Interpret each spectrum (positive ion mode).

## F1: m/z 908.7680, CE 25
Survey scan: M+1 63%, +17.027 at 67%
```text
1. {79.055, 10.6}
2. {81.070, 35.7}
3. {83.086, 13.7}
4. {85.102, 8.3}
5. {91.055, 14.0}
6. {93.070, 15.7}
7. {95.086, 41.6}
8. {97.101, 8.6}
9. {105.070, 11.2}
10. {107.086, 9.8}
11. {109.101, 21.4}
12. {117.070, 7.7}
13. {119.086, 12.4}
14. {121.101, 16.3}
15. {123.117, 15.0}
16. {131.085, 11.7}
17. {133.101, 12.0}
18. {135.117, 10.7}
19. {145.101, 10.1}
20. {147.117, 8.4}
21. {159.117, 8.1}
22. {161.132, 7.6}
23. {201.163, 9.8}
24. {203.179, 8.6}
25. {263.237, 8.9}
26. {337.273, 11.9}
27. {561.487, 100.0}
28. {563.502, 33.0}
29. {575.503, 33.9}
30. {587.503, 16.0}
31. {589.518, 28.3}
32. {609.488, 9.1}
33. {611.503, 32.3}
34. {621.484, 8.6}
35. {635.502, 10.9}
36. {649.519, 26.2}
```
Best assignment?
Level 3: TG 55:7 | C58H98O6 | [M+NH4]+. RT 963 s.
Peaks:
  79.055: C6H7+
  81.070: C6H9+
  83.086: C6H11+
  85.102: C6H13+
  91.055: C7H7+
  93.070: C7H9+
  95.086: C7H11+
  97.101: C7H13+
  105.070: C8H9+
  107.086: C8H11+
  109.101: C8H13+
  117.070: C9H9+
  119.086: C9H11+
  121.101: C9H13+
  123.117: C9H15+
  131.085: C10H11+
  133.101: C10H13+
  135.117: C10H15+
  145.101: C11H13+
  147.117: C11H15+
  159.117: C12H15+
  161.132: C12H17+
  201.163: C15H21+
  263.237: C18H31O+
  337.273: C21H37O3+
  561.487: C36H65O4+
  563.502: C36H67O4+
  575.503: C37H67O4+
  587.503: C38H67O4+
  589.518: C38H69O4+
  609.488: C40H65O4+
  611.503: C40H67O4+
  635.502: C42H67O4+
  649.519: C43H69O4+

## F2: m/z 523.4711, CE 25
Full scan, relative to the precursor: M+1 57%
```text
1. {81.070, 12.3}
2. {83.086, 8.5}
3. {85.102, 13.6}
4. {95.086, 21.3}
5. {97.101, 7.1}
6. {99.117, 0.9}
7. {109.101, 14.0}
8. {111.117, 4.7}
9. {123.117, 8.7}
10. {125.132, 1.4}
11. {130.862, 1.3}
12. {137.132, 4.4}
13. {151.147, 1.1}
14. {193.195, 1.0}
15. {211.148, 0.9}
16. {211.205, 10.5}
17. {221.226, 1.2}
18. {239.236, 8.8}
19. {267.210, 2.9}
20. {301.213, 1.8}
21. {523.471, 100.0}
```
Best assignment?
Formula only (level 4): ion C33H63O4+; adduct uncertain. RT 972 s.
Peaks:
  81.070: C6H9+
  83.086: C6H11+
  85.102: C6H13+
  95.086: C7H11+
  97.101: C7H13+
  99.117: C7H15+
  109.101: C8H13+
  111.117: C8H15+
  123.117: C9H15+
  125.132: C9H17+
  137.132: C10H17+
  151.147: C11H19+
  193.195: C14H25+
  211.205: C14H27O+
  221.226: C16H29+
  239.236: C16H31O+
  523.471: C33H63O4+ (precursor)

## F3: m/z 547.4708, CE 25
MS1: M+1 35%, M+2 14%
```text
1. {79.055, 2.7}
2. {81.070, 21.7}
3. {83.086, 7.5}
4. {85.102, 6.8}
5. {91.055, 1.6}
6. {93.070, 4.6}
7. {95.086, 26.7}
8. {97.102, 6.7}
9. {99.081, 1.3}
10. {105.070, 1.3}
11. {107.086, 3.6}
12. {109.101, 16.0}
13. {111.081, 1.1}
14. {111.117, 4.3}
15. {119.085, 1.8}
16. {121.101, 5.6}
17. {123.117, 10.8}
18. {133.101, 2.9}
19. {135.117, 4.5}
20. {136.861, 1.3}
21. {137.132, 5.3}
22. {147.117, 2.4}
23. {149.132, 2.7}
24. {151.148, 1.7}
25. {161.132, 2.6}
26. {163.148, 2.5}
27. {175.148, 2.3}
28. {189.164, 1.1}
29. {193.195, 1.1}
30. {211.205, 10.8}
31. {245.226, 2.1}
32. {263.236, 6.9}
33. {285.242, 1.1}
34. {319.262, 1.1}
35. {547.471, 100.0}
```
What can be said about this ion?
The ion is C35H63O4+. Class: Glycerolipids. RT 947 s.
Peaks:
  79.055: C6H7+
  81.070: C6H9+
  83.086: C6H11+
  85.102: C6H13+
  91.055: C7H7+
  93.070: C7H9+
  95.086: C7H11+
  97.102: C7H13+
  99.081: C6H11O+
  105.070: C8H9+
  107.086: C8H11+
  109.101: C8H13+
  111.081: C7H11O+
  111.117: C8H15+
  119.085: C9H11+
  121.101: C9H13+
  123.117: C9H15+
  133.101: C10H13+
  135.117: C10H15+
  137.132: C10H17+
  147.117: C11H15+
  149.132: C11H17+
  151.148: C11H19+
  161.132: C12H17+
  163.148: C12H19+
  175.148: C13H19+
  189.164: C14H21+
  193.195: C14H25+
  211.205: C14H27O+
  263.236: C18H31O+
  285.242: C17H33O3+
  547.471: C35H63O4+ (precursor)

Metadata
Organism: Mus musculus
Acquired on: Thermo Q Exactive Plus Orbitrap
Treatment: 24 h fasting then N-acetylcysteine
Genotype: wild type
Time: 3 h NAC
Material: liver
Method: positive mode, reversed phase C18
Run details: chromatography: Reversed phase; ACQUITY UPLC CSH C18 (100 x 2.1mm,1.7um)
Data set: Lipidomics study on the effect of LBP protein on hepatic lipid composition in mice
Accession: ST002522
